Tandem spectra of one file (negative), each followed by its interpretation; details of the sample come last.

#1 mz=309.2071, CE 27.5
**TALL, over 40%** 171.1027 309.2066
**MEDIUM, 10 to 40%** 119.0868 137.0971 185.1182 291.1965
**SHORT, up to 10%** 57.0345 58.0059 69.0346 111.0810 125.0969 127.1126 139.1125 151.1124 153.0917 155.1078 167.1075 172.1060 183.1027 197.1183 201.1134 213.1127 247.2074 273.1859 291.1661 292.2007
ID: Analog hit: FA 18:2;O3 | [M-H]- | delta -18.0106 | -H2O. Ion formula C18H29O4-. Treat the relationship as a lead only.
Fragment ions: 69.0346 C4H5O-; 119.0868 C9H11-; 125.0969 C8H13O-; 137.0971 C9H13O-; 153.0917 C9H13O2-; 155.1078 C9H15O2-; 167.1075 C10H15O2-; 171.1027 C9H15O3-; 183.1027 C10H15O3-; 185.1182 C10H17O3-; 201.1134 C10H17O4-; 273.1859 C18H25O2-; 291.1965 C18H27O3-; 309.2066 C18H29O4- precursor

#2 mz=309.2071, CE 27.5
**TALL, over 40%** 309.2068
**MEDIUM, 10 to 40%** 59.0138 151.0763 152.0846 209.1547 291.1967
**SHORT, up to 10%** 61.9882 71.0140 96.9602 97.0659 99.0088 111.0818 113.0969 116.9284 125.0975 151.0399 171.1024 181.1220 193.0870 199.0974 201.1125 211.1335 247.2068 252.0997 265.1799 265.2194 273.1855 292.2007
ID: Composition C18H29O4-; not identified further. Confidence 1.00.
Fragment ions: 59.0138 C2H3O2-; 71.0140 C3H3O2-; 97.0659 C6H9O-; 99.0088 C4H3O3-; 111.0818 C7H11O-; 113.0969 C7H13O-; 125.0975 C8H13O-; 151.0399 C8H7O3-; 151.0763 C9H11O2-; 152.0846 C9H12O2-•; 171.1024 C9H15O3-; 193.0870 C11H13O3-; 199.0974 C10H15O4-; 209.1547 C13H21O2-; 211.1335 C12H19O3-; 247.2068 C17H27O-; 291.1967 C18H27O3-; 309.2068 C18H29O4- precursor

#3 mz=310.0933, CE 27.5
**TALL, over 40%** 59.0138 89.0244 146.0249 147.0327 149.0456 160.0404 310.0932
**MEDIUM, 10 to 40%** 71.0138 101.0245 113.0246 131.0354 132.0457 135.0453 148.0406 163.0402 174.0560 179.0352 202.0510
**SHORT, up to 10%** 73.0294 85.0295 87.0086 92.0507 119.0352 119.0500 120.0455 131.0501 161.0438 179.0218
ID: Composition C14H16NO7-; not identified further. Confidence 1.00.
Fragment ions: 59.0138 C2H3O2-; 71.0138 C3H3O2-; 73.0294 C3H5O2-; 85.0295 C4H5O2-; 87.0086 C3H3O3-; 89.0244 C3H5O3-; 92.0507 C6H6N-; 101.0245 C4H5O3-; 113.0246 C5H5O3-; 119.0352 C4H7O4-; 119.0500 C8H7O-; 120.0455 C7H6NO-; 131.0354 C5H7O4-; 131.0501 C9H7O-; 132.0457 C8H6NO-; 135.0453 C8H7O2-; 147.0327 C8H5NO2-•; 148.0406 C8H6NO2-; 149.0456 C5H9O5-; 160.0404 C9H6NO2-; 163.0402 C9H7O3-; 174.0560 C10H8NO2-; 179.0352 C9H7O4-; 202.0510 C11H8NO3-; 310.0932 C14H16NO7- precursor

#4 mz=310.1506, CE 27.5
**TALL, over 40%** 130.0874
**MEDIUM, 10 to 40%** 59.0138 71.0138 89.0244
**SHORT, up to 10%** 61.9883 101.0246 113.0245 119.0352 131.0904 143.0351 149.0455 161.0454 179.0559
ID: Best ion formula, uncertain: C12H24NO8-. Confidence 0.83.
Fragment ions: 59.0138 C2H3O2-; 71.0138 C3H3O2-; 89.0244 C3H5O3-; 101.0246 C4H5O3-; 113.0245 C5H5O3-; 119.0352 C4H7O4-; 130.0874 C6H12NO2-; 179.0559 C6H11O6-

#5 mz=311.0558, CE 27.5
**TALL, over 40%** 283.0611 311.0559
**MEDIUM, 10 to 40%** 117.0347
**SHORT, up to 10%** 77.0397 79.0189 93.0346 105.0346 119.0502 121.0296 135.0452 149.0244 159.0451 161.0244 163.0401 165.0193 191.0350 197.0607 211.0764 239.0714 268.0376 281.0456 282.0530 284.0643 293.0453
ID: C17H11O6-; most likely C17H12O6 as [M-H]-. No structure assigned. Confidence 0.98.
Fragment ions: 77.0397 C6H5-; 79.0189 C5H3O-; 93.0346 C6H5O-; 117.0347 C8H5O-; 121.0296 C7H5O2-; 159.0451 C10H7O2-; 161.0244 C9H5O3-; 163.0401 C9H7O3-; 239.0714 C15H11O3-; 283.0611 C16H11O5-; 311.0559 C17H11O6- precursor

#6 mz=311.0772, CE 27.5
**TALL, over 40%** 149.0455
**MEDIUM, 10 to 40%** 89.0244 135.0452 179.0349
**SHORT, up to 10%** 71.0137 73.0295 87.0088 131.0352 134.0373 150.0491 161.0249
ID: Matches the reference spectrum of 4-[(E)-3-(3,4-dihydroxyphenyl)prop-2-enoyl]oxy-2,3-dihydroxy-2-methylbutanoic acid. Formula C14H16O8, ion [M-H]-, structure CC(O)(C(=O)O)C(O)COC(=O)C=Cc1ccc(O)c(O)c1. The spectrum does not separate it from 2-[(E)-3-(3,4-dihydroxyphenyl)prop-2-enoyl]oxy-3,4-dihydroxy-2-methylbutanoic acid (CC(OC(=O)C=Cc1ccc(O)c(O)c1)(C(=O)O)C(O)CO). (Cinnamic acids and derivatives).
Fragment ions: 71.0137 C3H3O2-; 73.0295 C3H5O2-; 87.0088 C3H3O3-; 89.0244 C3H5O3-; 131.0352 C5H7O4-; 135.0452 C8H7O2-; 149.0455 C5H9O5-; 161.0249 C9H5O3-; 179.0349 C9H7O4-

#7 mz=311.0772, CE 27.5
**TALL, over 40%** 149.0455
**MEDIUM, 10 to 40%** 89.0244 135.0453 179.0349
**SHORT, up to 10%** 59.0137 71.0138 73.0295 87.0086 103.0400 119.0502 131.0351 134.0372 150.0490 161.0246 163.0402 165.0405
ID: Level 2: 4-[(E)-3-(3,4-dihydroxyphenyl)prop-2-enoyl]oxy-2,3-dihydroxy-2-methylbutanoic acid | C14H16O8 | [M-H]- | CC(O)(C(=O)O)C(O)COC(=O)C=Cc1ccc(O)c(O)c1 Ambiguous: 2-[(E)-3-(3,4-dihydroxyphenyl)prop-2-enoyl]oxy-3,4-dihydroxy-2-methylbutanoic acid (CC(OC(=O)C=Cc1ccc(O)c(O)c1)(C(=O)O)C(O)CO) fits too. Class: Phenylpropanoids and polyketides > Cinnamic acids and derivatives.
Fragment ions: 59.0137 C2H3O2-; 71.0138 C3H3O2-; 73.0295 C3H5O2-; 87.0086 C3H3O3-; 89.0244 C3H5O3-; 103.0400 C4H7O3-; 131.0351 C5H7O4-; 135.0453 C8H7O2-; 149.0455 C5H9O5-; 161.0246 C9H5O3-; 179.0349 C9H7O4-

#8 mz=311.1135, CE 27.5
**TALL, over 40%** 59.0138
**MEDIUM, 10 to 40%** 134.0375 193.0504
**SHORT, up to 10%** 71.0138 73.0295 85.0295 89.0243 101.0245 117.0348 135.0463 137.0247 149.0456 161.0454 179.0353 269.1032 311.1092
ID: C15H19O7-; most likely C15H20O7 as [M-H]-. No structure assigned. Confidence 0.94.
Fragment ions: 59.0138 C2H3O2-; 71.0138 C3H3O2-; 134.0375 C8H6O2-•; 149.0456 C5H9O5-; 193.0504 C10H9O4-
Structure candidates for C15H20O7 [M-H]-, most likely first: CC(=O)OCC1OC(OCc2ccccc2)C(O)C(O)C1O, p=0.19; something else, p=0.81

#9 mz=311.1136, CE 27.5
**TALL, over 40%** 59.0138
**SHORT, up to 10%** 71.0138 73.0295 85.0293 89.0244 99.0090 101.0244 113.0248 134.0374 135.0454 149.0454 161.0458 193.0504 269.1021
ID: C15H19O7-; most likely C15H20O7 as [M-H]-. No structure assigned. Confidence 0.97.
Fragment ions: 59.0138 C2H3O2-; 71.0138 C3H3O2-; 101.0244 C4H5O3-; 149.0454 C5H9O5-; 193.0504 C10H9O4-
Structure candidates for C15H20O7 [M-H]-, most likely first: CC(=O)OCC1OC(OCc2ccccc2)C(O)C(O)C1O, p=0.20; something else, p=0.80

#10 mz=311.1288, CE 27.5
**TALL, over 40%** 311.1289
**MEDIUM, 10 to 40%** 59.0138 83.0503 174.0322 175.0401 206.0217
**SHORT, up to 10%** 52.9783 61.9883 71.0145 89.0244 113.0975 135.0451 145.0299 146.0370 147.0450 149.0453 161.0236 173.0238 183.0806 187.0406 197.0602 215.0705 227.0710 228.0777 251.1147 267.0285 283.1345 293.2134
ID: Composition C19H19O4-; not identified further. Confidence 1.00.
Fragment ions: 59.0138 C2H3O2-; 71.0145 C3H3O2-; 83.0503 C5H7O-; 89.0244 C3H5O3-; 113.0975 C7H13O-; 135.0451 C8H7O2-; 145.0299 C9H5O2-; 147.0450 C9H7O2-; 174.0322 C10H6O3-•; 175.0401 C10H7O3-; 187.0406 C11H7O3-; 227.0710 C14H11O3-; 283.1345 C18H19O3-; 311.1289 C19H19O4- precursor

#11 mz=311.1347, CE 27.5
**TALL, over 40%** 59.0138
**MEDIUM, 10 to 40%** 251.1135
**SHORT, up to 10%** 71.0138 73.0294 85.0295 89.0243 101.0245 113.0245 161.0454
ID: Composition C12H23O9-; not identified further. Confidence 1.00.
Fragment ions: 59.0138 C2H3O2-; 71.0138 C3H3O2-; 89.0243 C3H5O3-; 101.0245 C4H5O3-; 161.0454 C6H9O5-; 251.1135 C10H19O7-

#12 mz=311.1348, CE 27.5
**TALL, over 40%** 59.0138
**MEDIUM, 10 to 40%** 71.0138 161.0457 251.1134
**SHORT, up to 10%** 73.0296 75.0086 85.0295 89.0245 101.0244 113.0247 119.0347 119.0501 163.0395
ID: Composition C12H23O9-; not identified further. Confidence 1.00.
Fragment ions: 59.0138 C2H3O2-; 71.0138 C3H3O2-; 73.0296 C3H5O2-; 85.0295 C4H5O2-; 89.0245 C3H5O3-; 101.0244 C4H5O3-; 113.0247 C5H5O3-; 161.0457 C6H9O5-; 251.1134 C10H19O7-

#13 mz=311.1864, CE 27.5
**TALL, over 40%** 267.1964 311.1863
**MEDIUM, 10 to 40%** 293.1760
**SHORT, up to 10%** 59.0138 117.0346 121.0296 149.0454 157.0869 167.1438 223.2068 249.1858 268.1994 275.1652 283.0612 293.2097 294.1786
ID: C17H27O5-; most likely C17H28O5 as [M-H]-. No structure assigned. Confidence 0.97.
Fragment ions: 59.0138 C2H3O2-; 249.1858 C16H25O2-; 267.1964 C16H27O3-; 275.1652 C17H23O3-; 293.1760 C17H25O4-; 311.1863 C17H27O5- precursor
Structure candidates for C17H28O5 [M-H]-, most likely first: 11-(2-hydroxy-3,4-dimethyl-5-oxofuran-2-yl)undecanoic acid, CC1=C(C)C(O)(CCCCCCCCCCC(=O)O)OC1=O, p=0.35; something else, p=0.65

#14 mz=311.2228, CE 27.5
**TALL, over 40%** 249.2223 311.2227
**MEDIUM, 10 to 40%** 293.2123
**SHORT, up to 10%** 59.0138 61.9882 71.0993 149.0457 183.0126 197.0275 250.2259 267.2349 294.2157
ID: Composition C18H31O4-; not identified further. Confidence 1.00.
Fragment ions: 59.0138 C2H3O2-; 249.2223 C17H29O-; 293.2123 C18H29O3-; 311.2227 C18H31O4- precursor

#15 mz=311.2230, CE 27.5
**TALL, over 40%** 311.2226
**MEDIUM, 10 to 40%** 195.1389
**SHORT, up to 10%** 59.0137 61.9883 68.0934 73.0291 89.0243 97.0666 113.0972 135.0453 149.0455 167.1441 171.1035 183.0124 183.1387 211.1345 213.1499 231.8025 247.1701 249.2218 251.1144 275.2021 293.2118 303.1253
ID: Composition C18H31O4-; not identified further. Confidence 1.00.
Fragment ions: 59.0137 C2H3O2-; 73.0291 C3H5O2-; 89.0243 C3H5O3-; 97.0666 C6H9O-; 113.0972 C7H13O-; 135.0453 C8H7O2-; 167.1441 C11H19O-; 171.1035 C9H15O3-; 183.1387 C11H19O2-; 195.1389 C12H19O2-; 211.1345 C12H19O3-; 213.1499 C12H21O3-; 247.1701 C16H23O2-; 275.2021 C18H27O2-; 311.2226 C18H31O4- precursor

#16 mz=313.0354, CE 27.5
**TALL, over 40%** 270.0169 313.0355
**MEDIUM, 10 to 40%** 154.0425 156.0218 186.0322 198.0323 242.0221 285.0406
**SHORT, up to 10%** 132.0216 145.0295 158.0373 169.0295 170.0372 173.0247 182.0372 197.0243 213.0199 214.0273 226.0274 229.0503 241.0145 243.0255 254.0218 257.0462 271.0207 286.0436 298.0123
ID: C16H9O7-; most likely C16H10O7 as [M-H]-. No structure assigned. Confidence 0.97.
Fragment ions: 154.0425 C11H6O-•; 186.0322 C11H6O3-•; 229.0503 C13H9O4-; 285.0406 C15H9O6-; 313.0355 C16H9O7- precursor

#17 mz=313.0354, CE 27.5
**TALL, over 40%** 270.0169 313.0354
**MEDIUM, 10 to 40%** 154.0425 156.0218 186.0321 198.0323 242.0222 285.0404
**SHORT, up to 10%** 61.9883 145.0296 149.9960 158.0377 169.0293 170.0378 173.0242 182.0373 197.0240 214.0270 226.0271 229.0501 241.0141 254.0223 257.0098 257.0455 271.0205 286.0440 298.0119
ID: C16H9O7-; most likely C16H10O7 as [M-H]-. No structure assigned. Confidence 0.97.
Fragment ions: 154.0425 C11H6O-•; 186.0321 C11H6O3-•; 285.0404 C15H9O6-; 313.0354 C16H9O7- precursor

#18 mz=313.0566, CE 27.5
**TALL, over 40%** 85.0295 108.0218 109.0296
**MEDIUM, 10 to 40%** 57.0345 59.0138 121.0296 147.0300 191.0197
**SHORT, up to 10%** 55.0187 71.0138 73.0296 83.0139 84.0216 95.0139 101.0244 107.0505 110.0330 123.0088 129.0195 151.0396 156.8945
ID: C13H13O9-; most likely C13H14O9 as [M-H]-. No structure assigned. Confidence 0.92.
Fragment ions: 57.0345 C3H5O-; 59.0138 C2H3O2-; 71.0138 C3H3O2-; 85.0295 C4H5O2-; 108.0218 C6H4O2-•; 109.0296 C6H5O2-; 121.0296 C7H5O2-; 129.0195 C5H5O4-; 147.0300 C5H7O5-; 191.0197 C6H7O7-
Structure candidates for C13H14O9 [M-H]-, most likely first: 2-benzoyloxy-3,4,5-trihydroxyhexanedioic acid, O=C(OC(C(=O)O)C(O)C(O)C(O)C(=O)O)c1ccccc1, p=0.46; something else, p=0.54

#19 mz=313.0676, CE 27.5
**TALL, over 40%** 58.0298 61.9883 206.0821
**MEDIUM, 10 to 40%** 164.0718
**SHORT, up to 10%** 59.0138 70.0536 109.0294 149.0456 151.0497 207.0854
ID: Precursor ion composition C12H13N2O8-; no structure assigned.
Fragment ions: 58.0298 C2H4NO-; 59.0138 C2H3O2-; 109.0294 C6H5O2-; 164.0718 C9H10NO2-; 206.0821 C11H12NO3-

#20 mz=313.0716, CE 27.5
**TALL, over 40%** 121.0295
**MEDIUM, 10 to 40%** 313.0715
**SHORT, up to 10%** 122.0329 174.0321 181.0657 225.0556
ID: Composition C17H13O6-; not identified further. Confidence 0.99.
Fragment ions: 121.0295 C7H5O2-; 181.0657 C13H9O-; 225.0556 C14H9O3-; 313.0715 C17H13O6- precursor

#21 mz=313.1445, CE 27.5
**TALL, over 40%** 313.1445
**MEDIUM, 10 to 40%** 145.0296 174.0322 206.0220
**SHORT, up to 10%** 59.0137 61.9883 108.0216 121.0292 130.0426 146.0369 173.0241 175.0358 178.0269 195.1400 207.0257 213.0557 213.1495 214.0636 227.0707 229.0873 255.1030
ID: C19H21O4-; most likely C19H22O4 as [M-H]-. No structure assigned. Class: Coumarins and derivatives. Confidence 0.98.
Fragment ions: 59.0137 C2H3O2-; 145.0296 C9H5O2-; 174.0322 C10H6O3-•; 213.0557 C13H9O3-; 229.0873 C14H13O3-; 255.1030 C16H15O3-; 313.1445 C19H21O4- precursor

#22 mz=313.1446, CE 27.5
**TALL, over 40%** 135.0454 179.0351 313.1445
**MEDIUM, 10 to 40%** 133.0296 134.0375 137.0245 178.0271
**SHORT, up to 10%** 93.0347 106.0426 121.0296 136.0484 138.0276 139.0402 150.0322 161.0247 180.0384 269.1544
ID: C19H21O4-; most likely C19H22O4 as [M-H]-. No structure assigned. Confidence 0.90.
Fragment ions: 121.0296 C7H5O2-; 133.0296 C8H5O2-; 134.0375 C8H6O2-•; 135.0454 C8H7O2-; 137.0245 C7H5O3-; 139.0402 C7H7O3-; 161.0247 C9H5O3-; 178.0271 C9H6O4-•; 179.0351 C9H7O4-; 313.1445 C19H21O4- precursor

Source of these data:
Species named by the depositors: Zanthoxylum armatum
Instrument: Q Exactive
Data set: Reference metabolome of Zanthoxylum armatum, several tissues, redundant spectra removed
